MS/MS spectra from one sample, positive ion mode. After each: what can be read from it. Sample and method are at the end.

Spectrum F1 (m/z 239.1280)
High [over 33%] | 99.0442 [C5H7O2+] / 109.0649 [C7H9O+] / 123.0805 / 135.0806 [C9H11O+] / 163.0756 [C10H11O2+] / 175.1120 [C12H15O+] / 221.1174 [C13H17O3+]
Mid [8 to 33%] | 95.0492 [C6H7O+] / 95.0856 [C7H11+] / 111.0805 / 119.0854 [C9H11+] / 133.1012 [C10H13+] / 153.0919 [C9H13O2+] / 157.1014 [C12H13+] / 161.0962 [C11H13O+] / 179.1073 [C11H15O2+] / 193.1232 [C12H17O2+] / 203.1078 [C13H15O2+]
Result: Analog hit: artemisinin | CC1CCC2C(C)C(=O)OC3OC4(C)CCC1C32OO4 | [M+H-H2O]+ | delta -26.0157 | -C2H2. Ion formula C13H19O4+. Treat the relationship as a lead only. tR 191 s.

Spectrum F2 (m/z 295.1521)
High [over 33%] | 295.1524 [C14H24NaO5+ (precursor)]
Mid [8 to 33%] | 71.0495 [C4H7O+] / 93.0700 [C7H9+] / 95.0855 [C7H11+] / 99.0441 [C5H7O2+] / 107.0856 [C8H11+] / 109.0647 [C7H9O+] / 119.0857 [C9H11+] / 125.0600 [C7H9O2+] / 125.0961 [C8H13O+] / 127.0757 [C7H11O2+] / 127.1119 [C8H15O+] / 135.0805 [C9H11O+] / 145.1011 [C11H13+] / 167.1068 [C10H15O2+] / 209.1178 [C12H17O3+] / 277.1521 / 277.1810
Result: Ion formula C14H24NaO5+; adduct and structure open. Another ion of the same compound would help confirm this. tR 195 s.

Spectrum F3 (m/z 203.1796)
High [over 33%] | 105.0700 [C8H9+] / 119.0857 [C9H11+] / 133.1013 [C10H13+] / 147.1170 [C11H15+] / 203.1797 [C15H23+ (precursor)]
Mid [8 to 33%] | 69.0703 [C5H9+] / 81.0701 [C6H9+] / 95.0856 [C7H11+] / 107.0857 [C8H11+] / 109.1013 [C8H13+] / 121.1013 [C9H13+] / 123.1170 [C9H15+] / 133.0497 / 157.0499 / 161.1327 [C12H17+] / 175.1482 [C13H19+]
Low [up to 8%] | 93.0701 [C7H9+] / 129.0183
Result: Ion formula C15H23+; adduct and structure open. tR 213 s.

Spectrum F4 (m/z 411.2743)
High [over 33%] | 59.0496 [C3H7O+] / 85.0650 [C5H9O+] / 107.0857 [C8H11+] / 125.0963 [C8H13O+] / 143.1066 [C8H15O2+]
Mid [8 to 33%] | 71.0495 [C4H7O+] / 93.0699 [C7H9+] / 99.0443 [C5H7O2+] / 105.0700 [C8H9+] / 109.0650 [C7H9O+] / 121.1015 [C9H13+] / 123.0806 / 127.0756 [C7H11O2+] / 133.1013 [C10H13+] / 135.0805 [C9H11O+] / 153.0915 [C9H13O2+] / 163.1122 [C11H15O+] / 193.1225 [C12H17O2+]
Result: Ion formula C23H39O6+; adduct and structure open. tR 221 s.

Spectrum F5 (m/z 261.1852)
High [over 33%] | 123.0806 / 225.1638 [C17H21+] / 243.1745 [C17H23O+]
Mid [8 to 33%] | 93.0701 [C7H9+] / 95.0857 [C7H11+] / 99.0441 [C5H7O2+] / 105.0699 [C8H9+] / 107.0856 [C8H11+] / 121.1012 [C9H13+] / 133.1012 [C10H13+] / 135.1169 [C10H15+] / 145.1013 [C11H13+] / 149.0959 [C10H13O+] / 169.1015 / 183.1174 [C14H15+] / 187.1116 [C13H15O+] / 201.1276 [C14H17O+] / 261.1849 [C17H25O2+ (precursor)]
Result: Ion formula C17H25O2+; adduct and structure open. tR 224 s.

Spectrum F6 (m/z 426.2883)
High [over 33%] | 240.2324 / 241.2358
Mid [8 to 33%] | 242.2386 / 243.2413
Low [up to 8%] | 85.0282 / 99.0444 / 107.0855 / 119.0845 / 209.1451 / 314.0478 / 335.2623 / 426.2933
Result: Not annotated. tR 250 s.

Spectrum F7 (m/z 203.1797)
High [over 33%] | 95.0857 [C7H11+] / 105.0700 [C8H9+] / 119.0857 [C9H11+] / 133.1013 [C10H13+] / 147.1170 [C11H15+] / 203.1797 [C15H23+ (precursor)]
Mid [8 to 33%] | 81.0701 [C6H9+] / 107.0856 [C8H11+] / 109.1013 [C8H13+] / 121.1014 [C9H13+] / 161.1327 [C12H17+] / 175.1483 [C13H19+]
Low [up to 8%] | 57.0704 [C4H9+] / 69.0702 [C5H9+] / 83.0859 [C6H11+] / 91.0543 [C7H7+] / 93.0700 [C7H9+] / 123.1169 [C9H15+]
Result: Ion formula C15H23+; adduct and structure open. tR 252 s.

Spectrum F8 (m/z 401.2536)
High [over 33%] | 125.0962 [C8H13O+] / 143.0705 [C7H11O3+] / 167.1069 [C10H15O2+] / 181.1225 [C11H17O2+] / 199.1328 [C11H19O3+]
Mid [8 to 33%] | 55.0548 [C4H7+] / 67.0546 [C5H7+] / 69.0704 [C5H9+] / 81.0700 [C6H9+] / 83.0494 [C5H7O+] / 93.0698 [C7H9+] / 97.1013 [C7H13+] / 107.0855 [C8H11+] / 111.0805 [C7H11O+] / 121.1014 [C9H13+] / 125.0599 [C7H9O2+] / 185.1177 [C10H17O3+] / 217.1440 [C11H21O4+]
Result: C21H37O7+; most likely C21H36O7 as [M+H]+. No structure assigned. Class: Carboxylic acids and derivatives. tR 255 s.
Chance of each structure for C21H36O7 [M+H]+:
  Bonactin, CCC(O)CC1CCC(C(C)C(=O)OC(C)CC2CCC(C(C)C(=O)O)O2)O1, p=46%
  Feigrisolide C, CCC(O)CC1CCC(O)C(C)C(=O)OC(C)CC2CCC(O2)C(C)C(=O)O1, p=16%
  homononactyl nonactate, CCC(CC1CCC(C(C)C(=O)O)O1)OC(=O)C(C)C1CCC(CC(C)O)O1, p=11%
  none of these, p=27%

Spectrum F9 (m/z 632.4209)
High [over 33%] | 171.1381 [C10H19O2+]
Mid [8 to 33%] | 89.0598 [C4H9O2+] / 133.0861 [C6H13O3+]
Low [up to 8%] | 57.0705 / 87.0442 / 91.8920 / 93.0702 / 96.9526 / 101.0598 [C5H9O2+] / 118.0910 / 128.9006 / 145.0859 [C7H13O3+] / 192.2470 / 550.7172
Result: C29H62NO13+; most likely C29H58O13 as [M+NH4]+. No structure assigned. Class: Glycerolipids. tR 256 s.
Chance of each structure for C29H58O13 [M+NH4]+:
  CCCCCCCC(=O)OCCOCCOCCOCCOCCOCC(O)COCCOCCOCCOCCO (in silico), p=9%
  CCCCCCCC(=O)OCCOCCOCCOCCOCCOCCOCCOCCOCCOCC(O)CO (in silico), p=6%
  none of these, p=85%

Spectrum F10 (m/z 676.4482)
High [over 33%] | 89.0598 [C4H9O2+] / 171.1381 [C10H19O2+]
Mid [8 to 33%] | 133.0860 [C6H13O3+]
Low [up to 8%] | 57.0704 / 87.0442 [C4H7O2+] / 101.0599 [C5H9O2+] / 145.0860 [C7H13O3+] / 177.1121 [C8H17O4+] / 189.1128
Result: C31H66NO14+; most likely C31H62O14 as [M+NH4]+. No structure assigned. Class: Glycerolipids. tR 256 s.
Chance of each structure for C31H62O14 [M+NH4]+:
  CCCCCCCC(=O)OCCOCCOCCOCCOCCOCCOCC(O)COCCOCCOCCOCCO (in silico), p=11%
  CCCCCCCC(=O)OCCOCCOCCOCCOCCOCCOCCOCCOCCOCCOCC(O)CO (in silico), p=4%
  CCCCCCCC(=O)OCCOCCOCCOCCOCCOCCOCCOCC(O)COCCOCCOCCO (in silico), p=3%
  none of these, p=82%

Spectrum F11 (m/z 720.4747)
High [over 33%] | 171.1382 [C10H19O2+]
Mid [8 to 33%] | 89.0597 [C4H9O2+] / 133.0861 [C6H13O3+]
Low [up to 8%] | 91.0886 / 117.9904 / 135.0039 / 145.0856 [C7H13O3+] / 215.9868 / 374.8222 / 554.8243
Result: C33H70NO15+; most likely C33H66O15 as [M+NH4]+. No structure assigned. tR 258 s.
Chance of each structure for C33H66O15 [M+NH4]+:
  CCCCCCCC(=O)OCCOCCOCCOCCOCCOCCOCCOCC(O)COCCOCCOCCOCCO (in silico), p=7%
  CCCCCCCC(=O)OCCOCC(O)COCCOCCOCCOCCOCCOCCOCCOCCOCCOCCO (in silico), p=5%
  CCCCCCCC(=O)OCCOCCOCCOCCOCCOCCOCCOCCOCCOCCOCCOCC(O)CO (in silico), p=3%
  none of these, p=85%

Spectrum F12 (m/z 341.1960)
High [over 33%] | 107.0856 [C8H11+] / 125.0962 [C8H13O+] / 153.0911 [C9H13O2+] / 189.1122 [C9H17O4+]
Mid [8 to 33%] | 55.0547 [C4H7+] / 67.0546 [C5H7+] / 79.0545 [C6H7+] / 81.0700 [C6H9+] / 93.0700 [C7H9+] / 95.0855 [C7H11+] / 97.0289 [C5H5O2+] / 97.1013 [C7H13+] / 99.0442 [C5H7O2+] / 133.1015 [C10H13+] / 135.0808 [C9H11O+] / 135.1167 [C10H15+] / 171.1021 [C9H15O3+] / 314.0315
Result: Ion formula C18H29O6+; adduct and structure open. tR 266 s.

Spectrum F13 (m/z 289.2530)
High [over 33%] | 81.0701 [C6H9+] / 135.1169 [C10H15+] / 137.1326 [C10H17+] / 289.2530 [C20H33O+ (precursor)]
Mid [8 to 33%] | 93.0701 [C7H9+] / 95.0856 [C7H11+] / 107.0854 [C8H11+] / 109.0648 [C7H9O+] / 109.1014 [C8H13+] / 123.1171 [C9H15+] / 147.1171 [C11H15+] / 151.1122 [C10H15O+] / 271.2420 [C20H31+]
Low [up to 8%] | 105.0702 [C8H9+] / 119.0860 [C9H11+] / 121.1013 [C9H13+] / 149.1330 [C11H17+] / 187.1482 [C14H19+]
Result: Ion formula C20H33O+; adduct and structure open. tR 294 s.

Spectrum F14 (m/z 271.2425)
High [over 33%] | 69.0703 [C5H9+] / 81.0701 [C6H9+] / 83.0858 [C6H11+] / 95.0856 [C7H11+] / 97.1014 [C7H13+] / 107.0857 [C8H11+] / 109.1013 [C8H13+] / 119.0859 [C9H11+] / 121.1014 [C9H13+] / 123.1169 [C9H15+] / 133.1014 [C10H13+] / 135.1170 [C10H15+] / 147.1166 [C11H15+] / 161.1326 [C12H17+] / 215.1805 [C16H23+] / 217.1954 [C16H25+] / 235.2063 / 271.2430 [C20H31+ (precursor)]
Result: Ion formula C20H31+; adduct and structure open. tR 299 s.

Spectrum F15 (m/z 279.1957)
High [over 33%] | 219.1748 [C15H23O+]
Mid [8 to 33%] | 57.0706 [C4H9+] / 67.0549 [C5H7+] / 71.0862 / 81.0702 [C6H9+] / 93.0700 [C7H9+] / 95.0860 [C7H11+] / 107.0858 [C8H11+] / 109.0654 [C7H9O+] / 109.1014 [C8H13+] / 125.0965 [C8H13O+] / 163.1131 / 175.1133 / 279.1971 [C17H27O3+ (precursor)]
Low [up to 8%] | 99.0809 / 105.0702 / 135.1173 [C10H15+] / 151.1120 [C10H15O+]
Result: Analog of Sclareolide (CC1(C)CCCC2(C)C1CCC1(C)OC(=O)CC12); mass difference +27.9949, +CO. Formula C17H26O3, [M+H]+. The scaffold is a hypothesis. tR 305 s.

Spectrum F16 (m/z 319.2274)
High [over 33%] | 93.0700 [C7H9+] / 121.1013 [C9H13+] / 139.1118 [C9H15O+]
Mid [8 to 33%] | 95.0856 [C7H11+] / 123.1170 [C9H15+] / 135.1170 [C10H15+] / 167.1073 [C10H15O2+]
Low [up to 8%] | 55.0548 [C4H7+] / 81.0341 [C5H5O+] / 81.0698 [C6H9+] / 97.0650 [C6H9O+] / 107.0856 [C8H11+] / 109.1015 [C8H13+] / 123.0808 / 133.1012 [C10H13+] / 141.9648 / 301.2162 [C20H29O2+] / 319.2267 [C20H31O3+ (precursor)]
Result: Ion formula C20H31O3+; adduct and structure open. tR 306 s.

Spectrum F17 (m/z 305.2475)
High [over 33%] | 81.0701 [C6H9+] / 93.0700 [C7H9+] / 109.1013 [C8H13+] / 135.1169 [C10H15+] / 219.1746 [C15H23O+] / 305.2483 [C20H33O2+ (precursor)]
Mid [8 to 33%] | 89.0598 / 95.0857 [C7H11+] / 107.0857 [C8H11+] / 123.1167 [C9H15+] / 127.1117 [C8H15O+] / 137.1324 [C10H17+] / 147.1168 [C11H15+] / 149.1326 [C11H17+] / 151.1120 [C10H15O+] / 153.1276 [C10H17O+] / 155.1068 [C9H15O2+] / 287.2372 [C20H31O+]
Result: Ion formula C20H33O2+; adduct and structure open. tR 337 s.

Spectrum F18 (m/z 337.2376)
High [over 33%] | 193.1225 [C12H17O2+]
Mid [8 to 33%] | 165.0915 [C10H13O2+] / 291.1962 [C18H27O3+]
Low [up to 8%] | 67.0547 [C5H7+] / 71.0859 [C5H11+] / 81.0703 / 93.0700 [C7H9+] / 97.1015 / 99.0804 [C6H11O+] / 107.0855 [C8H11+] / 109.1012 [C8H13+] / 125.0962 [C8H13O+] / 135.0807 [C9H11O+] / 151.1115 / 153.0913 / 171.1019 [C9H15O3+] / 179.1070 [C11H15O2+] / 245.1899
Result: Ion formula C20H33O4+; adduct and structure open. Class: Fatty Acyls. tR 372 s.

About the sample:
Sample origin: Homo sapiens
MS platform: Q Exactive
Study design: Skin swabs from palms, back of hand and forehead were compared between people working in a pharmacy and people in a controlled environment. The study looks at possible drug contamination on skin.
This injection: material: skin swab
Project: Pharm vs Control Skin study
Repository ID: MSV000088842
